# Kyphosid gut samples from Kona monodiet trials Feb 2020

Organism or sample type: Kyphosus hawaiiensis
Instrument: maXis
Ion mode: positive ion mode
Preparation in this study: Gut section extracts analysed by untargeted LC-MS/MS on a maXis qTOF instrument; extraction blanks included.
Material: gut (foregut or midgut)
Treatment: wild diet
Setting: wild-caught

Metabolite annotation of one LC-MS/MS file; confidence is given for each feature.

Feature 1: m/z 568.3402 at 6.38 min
86.0954 4
104.1065 28 C5H14NO+
125.0016 5
184.0739 100 C5H15NO4P+
185.0751 6
258.1117 4 C15H16NO3+
385.2765 2
509.2657 3
550.3320 4 C30H49NO6P+
568.3419 17 precursor
ID: C30H50NO7P, seen as [M+H]+: LPC 22:6. Class: lysophosphatidylcholine.

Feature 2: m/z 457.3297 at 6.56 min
98.9830 3
116.0704 6
155.0107 3
158.0809 3
211.2067 2 C14H27O+
285.2421 29 C17H33O3+
286.2461 8
380.3161 2
398.3298 3
457.3303 100 precursor
ID: Composition C27H46NaO4+; not identified further. Another ion of the same compound would help confirm this. (p = 0.95)

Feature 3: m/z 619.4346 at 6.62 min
165.0913 26 C10H13O2+
203.1435 15 C14H19O+
221.1543 100 C14H21O2+
222.1577 19
287.2016 56 C19H27O2+
477.9892 19
540.0056 52
558.0178 17
601.4256 15 C40H57O4+
619.4362 30 precursor
ID: C40H59O5+; most likely C40H58O5 as [M+H]+. No structure assigned. Class: Prenol lipids. (p = 0.97)

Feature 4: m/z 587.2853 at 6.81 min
119.0854 14 C9H11+
133.1010 17 C10H13+
139.0390 34 C7H7O3+
147.1173 12 C11H15+
153.0186 100 C7H5O4+
159.1171 10 C12H15+
161.1329 14 C12H17+
165.0550 15 C9H9O3+
173.1333 12 C13H17+
181.0501 16 C9H9O4+
ID: Composition C32H43O10+; not identified further. (p = 0.92)

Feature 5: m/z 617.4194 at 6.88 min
133.1008 35 C10H13+
145.1009 39 C11H13+
157.1016 52 C12H13+
161.0963 51 C11H13O+
165.0920 35
203.1440 39 C14H19O+
221.1539 100 C14H21O2+
233.1548 40 C15H21O2+
287.2000 48 C19H27O2+
540.0065 39
ID: C40H57O5+; most likely C40H56O5 as [M+H]+. No structure assigned. (p = 0.94)

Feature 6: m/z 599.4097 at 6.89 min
119.0854 67 C9H11+
121.1010 50 C9H13+
133.1010 69 C10H13+
145.1015 58 C11H13+
157.1013 60 C12H13+
161.0963 56 C11H13O+
165.0908 69 C10H13O2+
171.1174 52 C13H15+
183.1166 58 C14H15+
221.1542 100 C14H21O2+
ID: Best ion formula, uncertain: C40H55O4+. Class: Prenol lipids. (p = 0.84)

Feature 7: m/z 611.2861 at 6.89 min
433.2353 9
465.2295 5 C29H29N4O2+
494.2702 5 C33H36NO3+
538.2571 24 C34H36NO5+
539.2610 10
551.2681 4 C33H35N4O4+
565.2819 7 C34H37N4O4+
567.2971 26 C34H39N4O4+
568.3005 12
611.2864 100 precursor
ID: C35H39N4O6+; most likely C35H38N4O6 as [M+H]+. No structure assigned. Class: Tetrapyrroles and derivatives. (p = 0.96)

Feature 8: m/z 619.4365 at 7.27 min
165.0916 27 C10H13O2+
203.1436 18 C14H19O+
221.1539 100 C14H21O2+
222.1574 16
287.2012 56 C19H27O2+
288.2061 13
477.9901 18
540.0057 41
558.0173 13
619.4361 25 precursor
ID: C40H59O5+; most likely C40H58O5 as [M+H]+. No structure assigned. (p = 0.97)

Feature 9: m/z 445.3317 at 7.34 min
135.0443 45 C8H7O2+
137.0593 29 C8H9O2+
163.0392 100 C9H7O3+
163.0751 29 C10H11O2+
177.0909 36 C11H13O2+
181.0503 18 C9H9O4+
189.0908 17 C12H13O2+
191.1072 28 C12H15O2+
205.1222 17 C13H17O2+
221.0821 19
ID: Level 4: C28H45O4+.

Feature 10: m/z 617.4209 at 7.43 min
109.1008 100 C8H13+
119.0854 19 C9H11+
121.1009 17 C9H13+
135.0805 28 C9H11O+
147.0805 37 C10H11O+
157.1013 18 C12H13+
159.0812 18 C11H11O+
161.0963 21 C11H13O+
167.1074 20 C10H15O2+
171.1174 16 C13H15+
ID: C40H57O5+; most likely C40H56O5 as [M+H]+. No structure assigned. Class: Prenol lipids. (p = 0.94).
Ranked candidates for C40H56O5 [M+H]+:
- Fucoxanthinol, CC(C=C=C1C(C)(C)CC(O)CC1(C)O)=CC=CC(C)=CC=CC=C(C)C=CC=C(C)C(=O)CC12OC1(C)CC(O)CC2(C)C 0.44
- Allenicmytiloxanthin, CC(C=C=C1C(C)(C)CC(O)CC1(C)O)=CC=CC(C)=CC=CC=C(C)C=CC=C(C)C(O)=CC(=O)C1(C)CC(O)CC1(C)C 0.05
- CC(C=CC=C(C)C=CC12OC1(C)CC(O)CC2(C)C)=CC=CC=C(C)C=CC=C(C=C=C1C(C)(C)CC(O)CC1(C)O)CO 0.05
- not listed 0.46

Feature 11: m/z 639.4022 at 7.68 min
467.2948 3 C33H39O2+
485.3038 13
486.3080 4
547.3391 4
548.3413 2
603.3792 2
621.3920 10 C40H54NaO4+
622.3950 5
623.4030 2
639.4025 100 precursor
ID: C40H56NaO5+; most likely C40H56O5 as [M+Na]+. No structure assigned. Class: Prenol lipids. (p = 0.99).
Ranked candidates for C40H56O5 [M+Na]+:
- Fucoxanthinol, CC(C=C=C1C(C)(C)CC(O)CC1(C)O)=CC=CC(C)=CC=CC=C(C)C=CC=C(C)C(=O)CC12OC1(C)CC(O)CC2(C)C 0.29
- Allenicmytiloxanthin, CC(C=C=C1C(C)(C)CC(O)CC1(C)O)=CC=CC(C)=CC=CC=C(C)C=CC=C(C)C(O)=CC(=O)C1(C)CC(O)CC1(C)C 0.03
- not listed 0.68

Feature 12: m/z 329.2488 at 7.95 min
93.0696 70 C7H9+
105.0693 58 C8H9+
107.0850 54 C8H11+
117.0698 61 C9H9+
119.0851 89 C9H11+
131.0857 96 C10H11+
133.1012 78 C10H13+
145.1017 100 C11H13+
147.1164 75 C11H15+
329.2475 57 precursor
ID: Composition C22H33O2+; not identified further. Class: Fatty Acyls. (p = 1.00)
